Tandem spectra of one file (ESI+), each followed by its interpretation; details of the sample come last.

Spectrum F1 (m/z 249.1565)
136.0736:100[C6H11NNaO+] 137.0827:21 154.0826:20[C6H13NNaO2+ (loss of C6H9N)] 177.1018:15 224.9255:18 224.9673:13 249.1568:44[C12H22N2NaO2+ (precursor)]
ID: Ion formula C12H22N2NaO2+; adduct and structure open. (p = 0.98). RT = 1.5 min

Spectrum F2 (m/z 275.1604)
83.0630:4 84.0324:4 101.0695:7[C4H9N2O+] 111.0800:29[C7H11O+] 111.1214:4 112.0809:4 128.1075:8[C7H14NO+] 129.0665:11[C5H9N2O2+] 130.0501:18[C5H8NO3+] 145.0571:4 147.0753:17[C5H11N2O3+] 173.0584:3 239.1393:5[C12H19N2O3+ (loss of 2 H2O)] 240.1184:10 257.1495:100[C12H21N2O4+ (loss of H2O)] 258.1503:10 259.1551:4 275.1580:10[C12H23N2O5+ (precursor)]
ID: Ion formula C12H23N2O5+; adduct and structure open. Class: Carboxylic acids and derivatives. (p = 0.99). RT = 2.0 min

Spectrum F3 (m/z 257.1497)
83.0605:4 84.0580:4 101.0707:18[C4H9N2O+] 111.0804:100[C7H11O+] 111.1017:7 112.0804:5 128.9797:5 129.0664:93[C5H9N2O2+] 130.0290:5 130.0684:6 141.0345:4 147.0772:16[C5H11N2O3+] 211.1386:4 236.0965:5 239.1386:6[C12H19N2O3+ (loss of H2O)] 239.2403:4 240.1245:7[C12H18NO4+ (loss of NH3)] 257.1494:38[C12H21N2O4+ (precursor)]
ID: Likely formula C12H20N2O4 ([M+H]+, ion C12H21N2O4+). Class: Carboxylic acids and derivatives. (p = 0.96). RT = 2.8 min.
Ranked candidates for C12H20N2O4 [M+H]+: N(2)-[(2E)-3-methylhex-2-enoyl]-glutamine, CCCC(C)=CC(=O)NC(CCC(N)=O)C(=O)O 0.30; none of these 0.70

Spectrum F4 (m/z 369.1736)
145.0990:19 159.1178:43[C12H15+] 169.1002:31[C13H13+] 171.1210:22[C10H19S+] 182.1109:23 197.1345:52 197.1946:23 198.1389:25 211.1462:28[C16H19+] 213.1648:45 253.1961:100[C16H29S+] 254.2022:60 255.2647:21 271.2047:60[C19H27O+ (loss of H2O4S)] 295.0959:21 351.1603:50[C19H27O4S+ (loss of H2O)] 352.1606:27 367.2071:20
ID: Formula C19H28O5S, ion [M+H]+. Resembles dehydroepiandrosterone sulfate (CC12CCC3C(CC=C4CC(OS(=O)(=O)O)CCC43C)C1CCC2=O) but not peak for peak; possibly an isomer. RT = 4.0 min

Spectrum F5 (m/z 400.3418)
85.0296:29[C4H5O2+] 85.0834:16 129.1286:13[C8H17O+] 142.9396:12 144.1039:16[C7H14NO2+] 169.1956:15[C12H25+] 199.0666:20 274.0649:13 274.1540:20 283.2624:16[C18H35O2+] 296.2990:27 297.2646:14 319.2822:45[C18H39O4+ (loss of C5H7N)] 341.2728:12[C20H37O4+ (loss of C3H9N)] 350.8644:18 355.8770:13 369.3655:22 400.3435:100[C23H46NO4+ (precursor)]
ID: Fragments are those of a acylcarnitine. Mass fits CAR 16:0, C23H45NO4, as [M+H]+. RT = 6.1 min

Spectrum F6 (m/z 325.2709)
115.0753:10[C6H11O2+] 243.8763:7 325.2696:100[C18H38NaO3+ (precursor)]
ID: Likely formula C18H38O3 ([M+Na]+, ion C18H38NaO3+). This ion alone may not settle the call. (p = 0.92). RT = 7.4 min

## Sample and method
Organism or sample type: Homo sapiens
Acquired on: maXis
Method: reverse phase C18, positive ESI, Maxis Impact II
Clinical group: healthy
Time: Week 6
Material: skin swab, armpit
Title: Lululemon clothes study
Tags: clothes, beauty
